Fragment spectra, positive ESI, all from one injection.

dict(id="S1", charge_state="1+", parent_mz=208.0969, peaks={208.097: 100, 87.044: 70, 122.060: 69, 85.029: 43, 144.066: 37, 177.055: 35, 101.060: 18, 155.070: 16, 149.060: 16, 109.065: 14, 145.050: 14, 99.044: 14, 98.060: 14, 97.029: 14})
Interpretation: Formula C11H13NO3 ([M+H]+), rings plus double bonds: 6. No structure assigned. RT 0.3 min.
Fragment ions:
  85.029 C4H5O2+
  87.044 C4H7O2+
  97.029 C5H5O2+
  98.060 C5H8NO+
  99.044 C5H7O2+
  101.060 C5H9O2+
  109.065 C7H9O+ (loss of C4H5NO2)
  122.060 C7H8NO+ (loss of C4H6O2)
  144.066 C6H10NO3+ (loss of C5H4)
  149.060 C9H9O2+ (loss of C2H5NO)
  155.070 C8H11O3+ (loss of C3H3N)
  177.055 C10H9O3+ (loss of CH5N)
  208.097 C11H14NO3+ precursor

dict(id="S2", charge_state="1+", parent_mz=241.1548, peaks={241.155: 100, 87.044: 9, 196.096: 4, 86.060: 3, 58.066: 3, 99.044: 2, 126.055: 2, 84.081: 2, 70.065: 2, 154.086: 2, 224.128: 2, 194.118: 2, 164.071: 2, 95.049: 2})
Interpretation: Composition C12H21N2O3+; not identified further. RT 0.4 min.
Fragment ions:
  58.066 C3H8N+
  70.065 C4H8N+
  84.081 C5H10N+
  86.060 C4H8NO+
  87.044 C4H7O2+
  95.049 C6H7O+
  99.044 C5H7O2+
  126.055 C6H8NO2+
  154.086 C8H12NO2+ (loss of C4H9NO)
  164.071 C9H10NO2+ (loss of C3H11NO)
  194.118 C11H16NO2+ (loss of CH5NO)
  196.096 C10H14NO3+ (loss of C2H7N)
  224.128 C12H18NO3+ (loss of NH3)
  241.155 C12H21N2O3+ precursor

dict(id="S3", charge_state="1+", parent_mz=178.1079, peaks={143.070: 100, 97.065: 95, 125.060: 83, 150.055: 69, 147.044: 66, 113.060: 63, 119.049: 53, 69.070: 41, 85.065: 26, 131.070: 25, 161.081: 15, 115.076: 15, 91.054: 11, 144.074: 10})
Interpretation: C7H16NO4+; most likely C7H12O4 as [M+NH4]+. No structure assigned. RT 0.4 min.
Fragment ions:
  69.070 C5H9+
  85.065 C5H9O+ (loss of C2H7NO3)
  97.065 C6H9O+ (loss of CH7NO3)
  113.060 C6H9O2+ (loss of CH7NO2)
  115.076 C6H11O2+ (loss of CH5NO2)
  125.060 C7H9O2+ (loss of 2 H2O + NH3)
  131.070 C6H11O3+ (loss of CH5NO)
  143.070 C7H11O3+ (loss of H2O + NH3)
  161.081 C7H13O4+ (loss of NH3)

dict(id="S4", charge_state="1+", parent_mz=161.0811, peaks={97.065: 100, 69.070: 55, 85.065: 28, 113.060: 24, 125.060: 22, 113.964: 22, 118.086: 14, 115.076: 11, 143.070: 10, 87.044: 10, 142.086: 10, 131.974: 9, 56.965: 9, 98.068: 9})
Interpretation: Composition C7H13O4+; not identified further. May be an in-source fragment of S3. RT 0.4 min.
Fragment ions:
  69.070 C5H9+ (loss of C2H4O4)
  85.065 C5H9O+ (loss of C2H4O3)
  87.044 C4H7O2+ (loss of C3H6O2)
  97.065 C6H9O+ (loss of CH2O2 + H2O)
  113.060 C6H9O2+ (loss of CH4O2)
  115.076 C6H11O2+ (loss of CH2O2)
  125.060 C7H9O2+ (loss of 2 H2O)
  143.070 C7H11O3+ (loss of H2O)

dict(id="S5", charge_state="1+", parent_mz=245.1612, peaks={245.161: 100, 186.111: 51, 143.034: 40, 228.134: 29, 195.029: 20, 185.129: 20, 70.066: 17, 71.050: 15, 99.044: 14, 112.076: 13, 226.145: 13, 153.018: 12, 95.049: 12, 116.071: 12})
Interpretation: C10H21N4O3+; most likely C10H20N4O3 as [M+H]+. No structure assigned. RT 0.5 min.
Fragment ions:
  70.066 C4H8N+
  71.050 C4H7O+
  95.049 C6H7O+
  99.044 C5H7O2+
  112.076 C6H10NO+
  116.071 C5H10NO2+
  185.129 C9H17N2O2+ (loss of CH4N2O)
  228.134 C10H18N3O3+ (loss of NH3)
  245.161 C10H21N4O3+ precursor
Ranked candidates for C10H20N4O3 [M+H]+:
  CCOC(=O)C(CCCN=C(N)N)NC(C)=O 0.12
  something else 0.88

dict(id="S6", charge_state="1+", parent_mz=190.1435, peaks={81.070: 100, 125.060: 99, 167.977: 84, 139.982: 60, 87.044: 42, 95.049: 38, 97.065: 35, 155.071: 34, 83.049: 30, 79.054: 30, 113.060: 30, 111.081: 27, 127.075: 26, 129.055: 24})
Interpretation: C9H20NO3+; most likely C9H16O3 as [M+NH4]+. No structure assigned. RT 0.6 min.
Fragment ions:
  79.054 C6H7+
  81.070 C6H9+
  83.049 C5H7O+
  87.044 C4H7O2+
  95.049 C6H7O+ (loss of C3H13NO2)
  97.065 C6H9O+ (loss of C3H11NO2)
  111.081 C7H11O+ (loss of C2H9NO2)
  113.060 C6H9O2+ (loss of C3H11NO)
  127.075 C7H11O2+ (loss of C2H9NO)

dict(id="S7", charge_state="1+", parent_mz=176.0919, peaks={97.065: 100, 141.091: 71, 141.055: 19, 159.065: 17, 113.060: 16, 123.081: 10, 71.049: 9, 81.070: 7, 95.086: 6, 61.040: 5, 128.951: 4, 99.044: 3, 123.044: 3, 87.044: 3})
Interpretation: Composition C7H14NO4+; not identified further. RT 0.6 min.
Fragment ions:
  71.049 C4H7O+
  81.070 C6H9+ (loss of CH5NO4)
  97.065 C6H9O+ (loss of CH5NO3)
  113.060 C6H9O2+ (loss of CH5NO2)
  141.055 C7H9O3+ (loss of H2O + NH3)
  159.065 C7H11O4+ (loss of NH3)

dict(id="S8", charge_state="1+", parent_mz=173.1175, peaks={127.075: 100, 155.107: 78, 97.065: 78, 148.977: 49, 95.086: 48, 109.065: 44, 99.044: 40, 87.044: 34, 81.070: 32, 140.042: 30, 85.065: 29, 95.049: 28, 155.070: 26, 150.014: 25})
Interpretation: Composition C9H17O3+; not identified further. RT 0.8 min.
Fragment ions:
  81.070 C6H9+ (loss of C3H8O3)
  85.065 C5H9O+ (loss of C4H8O2)
  87.044 C4H7O2+ (loss of C5H10O)
  95.049 C6H7O+ (loss of C3H10O2)
  95.086 C7H11+ (loss of C2H6O3)
  97.065 C6H9O+ (loss of C3H8O2)
  99.044 C5H7O2+ (loss of C4H10O)
  109.065 C7H9O+ (loss of C2H8O2)
  127.075 C7H11O2+ (loss of C2H6O)
  155.107 C9H15O2+ (loss of H2O)

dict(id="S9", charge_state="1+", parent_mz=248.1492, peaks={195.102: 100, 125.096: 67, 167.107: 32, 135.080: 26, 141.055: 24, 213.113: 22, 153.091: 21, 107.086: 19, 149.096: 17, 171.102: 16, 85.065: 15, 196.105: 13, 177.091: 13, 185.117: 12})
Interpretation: C11H22NO5+; most likely C11H18O5 as [M+NH4]+. No structure assigned. RT 1.2 min.
Fragment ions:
  85.065 C5H9O+
  107.086 C8H11+
  135.080 C9H11O+
  149.096 C10H13O+ (loss of CH9NO4)
  153.091 C9H13O2+ (loss of C2H9NO3)
  167.107 C10H15O2+ (loss of CH7NO3)
  171.102 C9H15O3+ (loss of C2H7NO2)
  177.091 C11H13O2+ (loss of H9NO3)
  185.117 C10H17O3+ (loss of CH5NO2)
  195.102 C11H15O3+ (loss of 2 H2O + NH3)
  213.113 C11H17O4+ (loss of H2O + NH3)

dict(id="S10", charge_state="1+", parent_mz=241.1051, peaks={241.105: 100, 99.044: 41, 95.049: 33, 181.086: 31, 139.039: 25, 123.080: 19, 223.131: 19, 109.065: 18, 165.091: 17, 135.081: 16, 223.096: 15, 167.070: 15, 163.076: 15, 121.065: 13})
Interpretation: Composition C10H18NaO5+; not identified further. Another ion of the same compound would help confirm this. RT 1.3 min.
Fragment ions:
  95.049 C6H7O+
  99.044 C5H7O2+
  109.065 C7H9O+
  121.065 C8H9O+
  135.081 C9H11O+
  139.039 C7H7O3+
  163.076 C10H11O2+ (loss of H7NaO3)
  165.091 C10H13O2+ (loss of H5NaO3)
  167.070 C9H11O3+ (loss of CH7NaO2)
  181.086 C10H13O3+ (loss of H5NaO2)
  241.105 C10H18NaO5+ precursor

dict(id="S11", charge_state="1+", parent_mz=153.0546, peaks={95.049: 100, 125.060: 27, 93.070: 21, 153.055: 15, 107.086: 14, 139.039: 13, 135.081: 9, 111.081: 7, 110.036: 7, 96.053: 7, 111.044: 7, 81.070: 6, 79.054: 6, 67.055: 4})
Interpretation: Composition C8H9O3+; not identified further. Possibly formed in the source. RT 1.6 min.
Fragment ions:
  79.054 C6H7+ (loss of C2H2O3)
  81.070 C6H9+ (loss of C2O3)
  95.049 C6H7O+ (loss of C2H2O2)
  111.044 C6H7O2+ (loss of C2H2O)
  125.060 C7H9O2+ (loss of CO)
  139.039 C7H7O3+ (loss of CH2)
  153.055 C8H9O3+ precursor

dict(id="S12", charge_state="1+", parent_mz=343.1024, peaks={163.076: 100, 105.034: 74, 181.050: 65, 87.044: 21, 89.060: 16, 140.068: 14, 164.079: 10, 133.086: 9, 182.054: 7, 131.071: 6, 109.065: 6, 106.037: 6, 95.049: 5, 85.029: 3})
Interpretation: Composition C15H19O9+; not identified further. RT 1.6 min.
Fragment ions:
  87.044 C4H7O2+
  89.060 C4H9O2+
  95.049 C6H7O+
  105.034 C7H5O+
  109.065 C7H9O+
  131.071 C6H11O3+
  133.086 C6H13O3+
  163.076 C10H11O2+
  181.050 C9H9O4+

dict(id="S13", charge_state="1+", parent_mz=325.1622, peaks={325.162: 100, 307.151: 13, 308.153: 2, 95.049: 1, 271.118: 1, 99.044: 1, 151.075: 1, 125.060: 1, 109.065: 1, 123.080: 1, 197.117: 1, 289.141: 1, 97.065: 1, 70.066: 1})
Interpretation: C15H26NaO6+; most likely C15H26O6 as [M+Na]+. No structure assigned. RT 1.7 min.
Fragment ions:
  95.049 C6H7O+
  97.065 C6H9O+
  99.044 C5H7O2+
  109.065 C7H9O+
  125.060 C7H9O2+
  151.075 C9H11O2+
  197.117 C11H17O3+
  307.151 C15H24NaO5+ (loss of H2O)
  325.162 C15H26NaO6+ precursor

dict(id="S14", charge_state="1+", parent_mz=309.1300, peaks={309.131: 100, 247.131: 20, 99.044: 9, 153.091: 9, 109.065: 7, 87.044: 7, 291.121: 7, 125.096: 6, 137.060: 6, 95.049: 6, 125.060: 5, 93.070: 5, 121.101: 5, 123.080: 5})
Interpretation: C14H22NaO6+; most likely C14H22O6 as [M+Na]+. No structure assigned. RT 1.8 min.
Fragment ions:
  87.044 C4H7O2+
  93.070 C7H9+
  95.049 C6H7O+
  99.044 C5H7O2+
  109.065 C7H9O+
  121.101 C9H13+
  125.060 C7H9O2+
  137.060 C8H9O2+
  153.091 C9H13O2+
  247.131 C13H20NaO3+ (loss of CH2O3)
  291.121 C14H20NaO5+ (loss of H2O)
  309.131 C14H22NaO6+ precursor

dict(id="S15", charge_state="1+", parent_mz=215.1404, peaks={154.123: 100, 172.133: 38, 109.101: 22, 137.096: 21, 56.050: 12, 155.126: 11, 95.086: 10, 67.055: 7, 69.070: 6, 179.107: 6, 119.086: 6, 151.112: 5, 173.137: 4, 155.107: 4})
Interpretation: C10H19N2O3+; most likely C10H18N2O3 as [M+H]+. No structure assigned. RT 1.9 min.
Fragment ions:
  56.050 C3H6N+
  67.055 C5H7+
  69.070 C5H9+
  95.086 C7H11+
  109.101 C8H13+
  119.086 C9H11+ (loss of CH8N2O3)
  137.096 C9H13O+ (loss of CH6N2O2)
  154.123 C9H16NO+ (loss of CH3NO2)
  172.133 C9H18NO2+ (loss of HNCO)
Ranked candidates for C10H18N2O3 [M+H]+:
  Dethiobiotin, CC1NC(=O)NC1CCCCCC(=O)O 0.38
  2-[1-[(carbamoylamino)methyl]cyclohexyl]acetic acid, NC(=O)NCC1(CC(=O)O)CCCCC1 0.04
  something else 0.58

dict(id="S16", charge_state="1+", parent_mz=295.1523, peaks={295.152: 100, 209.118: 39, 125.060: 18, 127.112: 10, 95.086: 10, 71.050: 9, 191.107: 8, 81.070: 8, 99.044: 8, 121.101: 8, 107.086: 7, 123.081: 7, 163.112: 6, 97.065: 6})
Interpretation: Composition C14H24NaO5+; not identified further. Another ion of the same compound would help confirm this. RT 2.0 min.
Fragment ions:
  71.050 C4H7O+
  81.070 C6H9+
  95.086 C7H11+
  97.065 C6H9O+
  99.044 C5H7O2+
  107.086 C8H11+
  121.101 C9H13+
  125.060 C7H9O2+
  127.112 C8H15O+
  163.112 C11H15O+
  191.107 C12H15O2+
  209.118 C12H17O3+ (loss of C2H7NaO2)
  295.152 C14H24NaO5+ precursor

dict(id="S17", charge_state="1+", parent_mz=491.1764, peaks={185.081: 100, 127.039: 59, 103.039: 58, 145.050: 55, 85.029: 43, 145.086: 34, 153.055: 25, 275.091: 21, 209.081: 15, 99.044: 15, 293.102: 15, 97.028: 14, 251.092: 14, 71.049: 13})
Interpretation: C21H31O13+; most likely C21H30O13 as [M+H]+. No structure assigned. Class: Saccharolipids. RT 2.0 min.
Fragment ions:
  71.049 C4H7O+
  85.029 C4H5O2+
  97.028 C5H5O2+
  99.044 C5H7O2+
  103.039 C4H7O3+
  127.039 C6H7O3+
  145.050 C6H9O4+
  145.086 C7H13O3+
  153.055 C8H9O3+
  185.081 C9H13O4+
  209.081 C11H13O4+
  251.092 C13H15O5+
  293.102 C15H17O6+
Ranked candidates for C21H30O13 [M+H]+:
  COc1cc(OC2OC(COC(=O)CC(C)(O)CC(=O)O)C(O)C(O)C2O)cc(OC)c1OC (in silico) 0.21
  something else 0.79

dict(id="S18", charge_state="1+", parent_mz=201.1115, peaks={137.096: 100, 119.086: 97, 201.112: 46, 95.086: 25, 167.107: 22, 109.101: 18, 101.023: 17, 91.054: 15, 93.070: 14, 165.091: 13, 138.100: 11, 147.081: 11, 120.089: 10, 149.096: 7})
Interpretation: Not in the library, but it fragments like Azelaic acid (O=C(O)CCCCCCCC(=O)O) offset by +12.0000 = +C. So [M+H]+ of C10H16O4. The link is tentative. RT 2.1 min.
Fragment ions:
  91.054 C7H7+
  93.070 C7H9+
  95.086 C7H11+
  109.101 C8H13+ (loss of C2H4O4)
  119.086 C9H11+ (loss of CH6O4)
  137.096 C9H13O+ (loss of CH2O2 + H2O)
  147.081 C10H11O+ (loss of 3 H2O)
  165.091 C10H13O2+ (loss of 2 H2O)
  201.112 C10H17O4+ precursor

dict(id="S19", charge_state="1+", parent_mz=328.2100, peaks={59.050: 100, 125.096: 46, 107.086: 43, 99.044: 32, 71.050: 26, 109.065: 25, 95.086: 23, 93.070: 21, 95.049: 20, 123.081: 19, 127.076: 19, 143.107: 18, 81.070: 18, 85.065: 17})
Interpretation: Best ion formula, uncertain: C17H30NO5+. Another ion of the same compound would help confirm this. RT 2.4 min.
Fragment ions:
  59.050 C3H7O+
  71.050 C4H7O+
  81.070 C6H9+
  85.065 C5H9O+
  93.070 C7H9+
  95.049 C6H7O+
  95.086 C7H11+
  99.044 C5H7O2+
  107.086 C8H11+
  109.065 C7H9O+
  127.076 C7H11O2+
  143.107 C8H15O2+

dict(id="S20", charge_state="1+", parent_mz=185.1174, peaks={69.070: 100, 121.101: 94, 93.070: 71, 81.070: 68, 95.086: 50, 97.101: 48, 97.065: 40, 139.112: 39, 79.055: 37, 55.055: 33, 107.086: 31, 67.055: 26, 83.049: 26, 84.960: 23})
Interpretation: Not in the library, but it fragments like Allyl hexanoate (C=CCOC(=O)CCCCC) offset by +27.9949 = +CO. That gives C10H16O3 ([M+H]+). Treat the relationship as a lead only. RT 2.5 min.
Fragment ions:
  55.055 C4H7+
  67.055 C5H7+
  69.070 C5H9+
  79.055 C6H7+
  81.070 C6H9+
  83.049 C5H7O+
  93.070 C7H9+ (loss of C3H8O3)
  95.086 C7H11+ (loss of C3H6O3)
  97.065 C6H9O+ (loss of C4H8O2)
  97.101 C7H13+ (loss of C3H4O3)
  121.101 C9H13+ (loss of CH2O2 + H2O)
  139.112 C9H15O+ (loss of CH2O2)

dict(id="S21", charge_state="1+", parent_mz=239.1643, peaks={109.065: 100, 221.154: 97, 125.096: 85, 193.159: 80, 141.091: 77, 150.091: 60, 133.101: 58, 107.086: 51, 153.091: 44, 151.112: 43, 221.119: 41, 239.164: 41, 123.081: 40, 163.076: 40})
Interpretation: Composition C14H23O3+; not identified further. RT 2.5 min.
Fragment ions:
  107.086 C8H11+
  109.065 C7H9O+
  133.101 C10H13+
  141.091 C8H13O2+ (loss of C6H10O)
  151.112 C10H15O+ (loss of C4H8O2)
  153.091 C9H13O2+ (loss of C5H10O)
  193.159 C13H21O+ (loss of CH2O2)
  221.154 C14H21O2+ (loss of H2O)
  239.164 C14H23O3+ precursor

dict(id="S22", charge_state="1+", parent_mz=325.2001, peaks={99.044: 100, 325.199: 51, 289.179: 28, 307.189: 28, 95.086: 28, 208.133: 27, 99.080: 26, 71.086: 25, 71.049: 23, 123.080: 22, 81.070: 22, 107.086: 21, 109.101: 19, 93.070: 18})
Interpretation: Unknown. RT 3.2 min.

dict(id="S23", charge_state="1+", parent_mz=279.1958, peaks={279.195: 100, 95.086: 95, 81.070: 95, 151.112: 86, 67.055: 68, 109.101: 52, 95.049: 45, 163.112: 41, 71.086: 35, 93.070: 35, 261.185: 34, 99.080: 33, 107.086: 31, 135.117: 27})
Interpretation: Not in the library, but it fragments like FA 18:3;O offset by -16.0313 = -CH4. Ion C17H27O3+, neutral C17H26O3. The scaffold is a hypothesis. RT 3.3 min.
Fragment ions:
  67.055 C5H7+
  71.086 C5H11+
  81.070 C6H9+
  93.070 C7H9+
  95.049 C6H7O+
  95.086 C7H11+
  99.080 C6H11O+
  107.086 C8H11+
  109.101 C8H13+
  135.117 C10H15+
  151.112 C10H15O+
  163.112 C11H15O+
  261.185 C17H25O2+ (loss of H2O)
  279.195 C17H27O3+ precursor

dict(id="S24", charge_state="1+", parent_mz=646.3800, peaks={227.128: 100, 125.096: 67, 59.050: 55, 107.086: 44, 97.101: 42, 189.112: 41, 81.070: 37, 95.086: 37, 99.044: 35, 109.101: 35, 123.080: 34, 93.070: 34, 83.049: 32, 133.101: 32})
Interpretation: Composition C32H56NO12+; not identified further. Another ion of the same compound would help confirm this. RT 3.5 min.
Fragment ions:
  59.050 C3H7O+
  81.070 C6H9+
  83.049 C5H7O+
  93.070 C7H9+
  95.086 C7H11+
  97.101 C7H13+
  99.044 C5H7O2+
  107.086 C8H11+
  109.101 C8H13+
  133.101 C10H13+
  189.112 C9H17O4+
  227.128 C12H19O4+

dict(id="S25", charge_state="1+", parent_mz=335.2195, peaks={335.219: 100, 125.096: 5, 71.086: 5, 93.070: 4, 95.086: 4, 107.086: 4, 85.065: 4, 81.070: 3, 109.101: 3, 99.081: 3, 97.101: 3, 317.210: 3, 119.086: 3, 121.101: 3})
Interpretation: C18H32NaO4+; most likely C18H32O4 as [M+Na]+. No structure assigned. RT 3.6 min.
Fragment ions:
  71.086 C5H11+
  81.070 C6H9+
  85.065 C5H9O+
  93.070 C7H9+
  95.086 C7H11+
  97.101 C7H13+
  99.081 C6H11O+
  107.086 C8H11+
  109.101 C8H13+
  119.086 C9H11+
  121.101 C9H13+
  317.210 C18H30NaO3+ (loss of H2O)
  335.219 C18H32NaO4+ precursor

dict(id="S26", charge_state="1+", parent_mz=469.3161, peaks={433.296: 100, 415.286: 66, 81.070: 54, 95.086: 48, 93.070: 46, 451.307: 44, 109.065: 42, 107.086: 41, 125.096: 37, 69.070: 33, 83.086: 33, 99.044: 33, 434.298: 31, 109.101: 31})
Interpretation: The ion is best explained as C26H45O7+. RT 3.9 min.
Fragment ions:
  69.070 C5H9+
  81.070 C6H9+
  83.086 C6H11+
  93.070 C7H9+
  95.086 C7H11+
  99.044 C5H7O2+
  107.086 C8H11+
  109.065 C7H9O+
  109.101 C8H13+
  415.286 C26H39O4+ (loss of 3 H2O)
  433.296 C26H41O5+ (loss of 2 H2O)
  451.307 C26H43O6+ (loss of H2O)

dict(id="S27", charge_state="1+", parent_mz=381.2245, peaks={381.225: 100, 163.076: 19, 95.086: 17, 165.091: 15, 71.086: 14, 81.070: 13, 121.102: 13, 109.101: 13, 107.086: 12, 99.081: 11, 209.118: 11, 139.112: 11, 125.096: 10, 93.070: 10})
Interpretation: Composition C19H34NaO6+; not identified further. Another ion of the same compound would help confirm this. RT 3.9 min.
Fragment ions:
  71.086 C5H11+
  81.070 C6H9+
  93.070 C7H9+
  95.086 C7H11+
  99.081 C6H11O+
  107.086 C8H11+
  109.101 C8H13+
  121.102 C9H13+
  139.112 C9H15O+
  163.076 C10H11O2+
  165.091 C10H13O2+
  209.118 C12H17O3+
  381.225 C19H34NaO6+ precursor

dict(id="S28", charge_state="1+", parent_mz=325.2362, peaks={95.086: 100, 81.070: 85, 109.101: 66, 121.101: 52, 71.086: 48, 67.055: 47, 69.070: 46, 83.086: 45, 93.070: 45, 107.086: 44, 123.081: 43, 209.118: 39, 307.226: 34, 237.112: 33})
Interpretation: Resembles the [M+H-H2O]+ spectrum of MG 16:1 (m/z 311.2581); the precursor differs by +O -H2. That gives C19H33O4+. The formula is firmer than the structure. RT 3.9 min.
Fragment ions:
  67.055 C5H7+
  69.070 C5H9+
  71.086 C5H11+
  81.070 C6H9+
  83.086 C6H11+
  93.070 C7H9+
  95.086 C7H11+
  107.086 C8H11+
  109.101 C8H13+
  121.101 C9H13+

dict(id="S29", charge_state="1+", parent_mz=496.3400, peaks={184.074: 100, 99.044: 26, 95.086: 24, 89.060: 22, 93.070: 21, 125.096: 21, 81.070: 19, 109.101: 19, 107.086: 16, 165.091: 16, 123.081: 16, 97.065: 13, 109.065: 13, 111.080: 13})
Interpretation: Composition C24H51NO7P+; not identified further. Class: Glycerophospholipids. RT 4.0 min.
Fragment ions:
  81.070 C6H9+
  93.070 C7H9+
  95.086 C7H11+
  97.065 C6H9O+
  99.044 C5H7O2+
  107.086 C8H11+
  109.065 C7H9O+
  109.101 C8H13+
  111.080 C7H11O+
  165.091 C10H13O2+
  184.074 C5H15NO4P+

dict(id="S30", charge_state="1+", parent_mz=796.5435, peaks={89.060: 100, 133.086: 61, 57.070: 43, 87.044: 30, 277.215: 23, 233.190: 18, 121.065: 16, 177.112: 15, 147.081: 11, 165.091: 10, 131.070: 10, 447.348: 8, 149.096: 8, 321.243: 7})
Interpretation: C40H78NO14+; most likely C40H74O14 as [M+NH4]+. No structure assigned. Class: Benzene and substituted derivatives. RT 4.2 min.
Fragment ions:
  57.070 C4H9+
  87.044 C4H7O2+
  89.060 C4H9O2+
  121.065 C8H9O+
  131.070 C6H11O3+
  133.086 C6H13O3+
  147.081 C10H11O+
  149.096 C10H13O+
  165.091 C10H13O2+
  177.112 C8H17O4+
  233.190 C16H25O+
  277.215 C18H29O2+
  321.243 C20H33O3+
Ranked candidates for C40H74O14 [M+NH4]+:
  Triton X-100.13, CC(C)(C)CC(C)(C)c1ccc(OCCOCCOCCOCCOCCOCCOCCOCCOCCOCCOCCOCCOCCO)cc1 0.48
  CCCCCCCCc1ccc(OCCOCCOCCOCCOCCOCCOCCOCCOCCOCCOCCOCCOCCO)cc1 0.15
  something else 0.37

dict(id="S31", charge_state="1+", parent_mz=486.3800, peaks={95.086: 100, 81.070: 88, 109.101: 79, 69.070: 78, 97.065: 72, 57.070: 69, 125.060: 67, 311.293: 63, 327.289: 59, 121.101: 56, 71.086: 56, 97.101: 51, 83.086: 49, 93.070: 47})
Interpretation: C27H52NO6+; most likely C27H48O6 as [M+NH4]+. No structure assigned. RT 5.0 min.
Fragment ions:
  57.070 C4H9+
  69.070 C5H9+
  71.086 C5H11+
  81.070 C6H9+
  83.086 C6H11+
  93.070 C7H9+
  95.086 C7H11+
  97.065 C6H9O+
  97.101 C7H13+
  109.101 C8H13+
  121.101 C9H13+
  125.060 C7H9O2+
  311.293 C20H39O2+
  327.289 C20H39O3+

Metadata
Species: Homo sapiens
Mass spectrometer: Q Exactive
Method: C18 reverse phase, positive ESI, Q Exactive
Time: day 4
Extract: ethanol-water (9:1)
Material: oral cavity swab
Keywords: SEED, untargeted metabolomics, fecal
MassIVE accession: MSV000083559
